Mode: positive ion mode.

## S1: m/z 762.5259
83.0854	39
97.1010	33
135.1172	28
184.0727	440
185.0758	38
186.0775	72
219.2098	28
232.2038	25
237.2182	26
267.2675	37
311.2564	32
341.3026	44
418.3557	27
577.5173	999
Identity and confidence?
Fragments are those of a phosphatidylserine. Mass fits PS 34:1, C40H76NO10P, as [M+H]+.
Peak formulas, by exact mass: 577.5173 = C37H69O4+; 341.3026 = C21H41O3+

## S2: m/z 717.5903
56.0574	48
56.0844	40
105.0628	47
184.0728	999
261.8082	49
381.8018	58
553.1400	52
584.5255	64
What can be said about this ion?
[M+H]+ of SM 35:1;O2, C40H81N2O6P (rule-based lipid annotation).
Peak formulas, by exact mass: 184.0728 = C5H15NO4P+

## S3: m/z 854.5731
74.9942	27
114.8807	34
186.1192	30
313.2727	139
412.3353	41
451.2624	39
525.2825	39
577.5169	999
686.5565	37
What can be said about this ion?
phosphatidylinositol; PI 34:1; C43H81O13P; [M+NH4]+.
Peak formulas, by exact mass: 577.5169 = C37H69O4+; 313.2727 = C19H37O3+

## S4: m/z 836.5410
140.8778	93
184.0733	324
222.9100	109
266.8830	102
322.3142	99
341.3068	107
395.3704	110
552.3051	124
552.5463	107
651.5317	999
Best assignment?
Lipid: PS 40:6 (C46H78NO10P, [M+H]+). Only the total of carbons and double bonds is known.
Peak formulas, by exact mass: 552.5463 = C39H70N+; 552.3051 = C29H47NO7P+; 341.3068 = C24H39N+•

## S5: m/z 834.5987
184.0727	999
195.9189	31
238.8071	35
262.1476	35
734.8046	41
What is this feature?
phosphatidylcholine; PC 40:6; C48H84NO8P; [M+H]+.
Peak formulas, by exact mass: 184.0727 = C5H15NO4P+

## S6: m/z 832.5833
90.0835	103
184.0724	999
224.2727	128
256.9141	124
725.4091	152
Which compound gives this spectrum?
Level 3: PC 40:7 | C48H82NO8P | [M+H]+.
Peak formulas, by exact mass: 184.0724 = C5H15NO4P+

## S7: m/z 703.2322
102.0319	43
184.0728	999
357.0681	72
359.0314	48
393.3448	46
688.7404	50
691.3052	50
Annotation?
Unknown.

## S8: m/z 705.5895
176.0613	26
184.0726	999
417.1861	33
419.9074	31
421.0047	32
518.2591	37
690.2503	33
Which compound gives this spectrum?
[M+H]+ of SM 34:0;O2, C39H81N2O6P (rule-based lipid annotation).
Peak formulas, by exact mass: 184.0726 = C5H15NO4P+

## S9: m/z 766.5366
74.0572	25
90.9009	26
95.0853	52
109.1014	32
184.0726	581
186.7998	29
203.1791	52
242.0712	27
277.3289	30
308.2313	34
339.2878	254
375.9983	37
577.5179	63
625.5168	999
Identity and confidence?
Ion formula C43H77NO8P+; adduct and structure open. Class: Glycerophospholipids.
Peak formulas, by exact mass: 625.5168 = C41H69O4+; 577.5179 = C37H69O4+; 339.2878 = C21H39O3+; 203.1791 = C15H23+; 184.0726 = C5H15NO4P+; 95.0853 = C7H11+

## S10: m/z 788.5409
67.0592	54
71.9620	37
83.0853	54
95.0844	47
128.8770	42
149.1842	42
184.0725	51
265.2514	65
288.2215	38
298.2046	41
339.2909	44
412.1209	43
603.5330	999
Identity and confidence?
[M+H]+ of PS 36:2, C42H78NO10P (rule-based lipid annotation).
Peak formulas, by exact mass: 603.5330 = C39H71O4+; 265.2514 = C18H33O+; 95.0844 = C7H11+; 83.0853 = C6H11+

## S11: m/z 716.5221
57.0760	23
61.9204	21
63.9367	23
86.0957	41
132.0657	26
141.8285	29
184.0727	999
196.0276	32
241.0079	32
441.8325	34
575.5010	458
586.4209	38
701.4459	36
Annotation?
Ion formula C39H75NO8P+; adduct and structure open. Class: Glycerophospholipids.
Peak formulas, by exact mass: 575.5010 = C37H67O4+; 184.0727 = C5H15NO4P+; 86.0957 = C5H12N+

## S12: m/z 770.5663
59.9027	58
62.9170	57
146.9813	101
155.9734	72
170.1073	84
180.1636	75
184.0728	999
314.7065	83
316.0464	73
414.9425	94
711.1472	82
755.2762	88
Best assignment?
Tentative composition C43H81NO8P+.
Peak formulas, by exact mass: 184.0728 = C5H15NO4P+

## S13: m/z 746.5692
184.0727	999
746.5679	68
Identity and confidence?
Lipid PC 33:1 (C41H80NO8P, [M+H]+); chains and positions are not fixed.
Peak formulas, by exact mass: 746.5679 = C41H81NO8P+ precursor; 184.0727 = C5H15NO4P+

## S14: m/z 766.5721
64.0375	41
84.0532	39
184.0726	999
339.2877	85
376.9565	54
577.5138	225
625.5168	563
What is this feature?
Level 3: PC O-36:5 | C44H80NO7P | [M+H]+.
Peak formulas, by exact mass: 339.2877 = C21H39O3+; 184.0726 = C5H15NO4P+

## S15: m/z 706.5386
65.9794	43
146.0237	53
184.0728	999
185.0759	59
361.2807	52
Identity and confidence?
Lipid: PC 30:0 (C38H76NO8P, [M+H]+).
Peak formulas, by exact mass: 184.0728 = C5H15NO4P+

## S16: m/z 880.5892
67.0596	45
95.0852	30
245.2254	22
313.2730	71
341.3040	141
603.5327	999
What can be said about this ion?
Level 3: PI 36:2 | C45H83O13P | [M+NH4]+.
Peak formulas, by exact mass: 603.5327 = C39H71O4+; 341.3040 = C21H41O3+; 313.2730 = C19H37O3+

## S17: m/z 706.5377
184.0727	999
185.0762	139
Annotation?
C38H77NO8P+; most likely C38H76NO8P as [M+H]+. No structure assigned. Class: Glycerophospholipids.
Peak formulas, by exact mass: 184.0727 = C5H15NO4P+

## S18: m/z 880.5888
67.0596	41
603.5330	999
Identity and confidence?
[M+NH4]+ of PI 36:2, C45H83O13P (rule-based lipid annotation).
Peak formulas, by exact mass: 603.5330 = C39H71O4+

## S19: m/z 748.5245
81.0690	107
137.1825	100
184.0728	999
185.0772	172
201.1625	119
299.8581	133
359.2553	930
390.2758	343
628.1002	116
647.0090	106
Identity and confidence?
Ion formula C43H75NO7P+; adduct and structure open. Class: Glycerophospholipids.
Peak formulas, by exact mass: 390.2758 = C20H41NO4P+; 359.2553 = C23H35O3+; 201.1625 = C15H21+; 184.0728 = C5H15NO4P+; 81.0690 = C6H9+

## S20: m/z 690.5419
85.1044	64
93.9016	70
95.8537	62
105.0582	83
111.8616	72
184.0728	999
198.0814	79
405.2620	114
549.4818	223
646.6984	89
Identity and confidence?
Lipid: PC O-30:1 (C38H76NO7P, [M+H]+).
Peak formulas, by exact mass: 184.0728 = C5H15NO4P+

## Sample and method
Organism or sample type: Homo sapiens
Acquired on: Thermo Q Exactive Orbitrap
Strain: CWR22res
Material: prostate cancer cells
Genotype: empty vector control
Extract: butanol-methanol 1:1
Run details: chromatography: Reversed phase; Acquity CSH C18 (100 x 2.1mm, 1.7um); condition: CWR22res_EV
Data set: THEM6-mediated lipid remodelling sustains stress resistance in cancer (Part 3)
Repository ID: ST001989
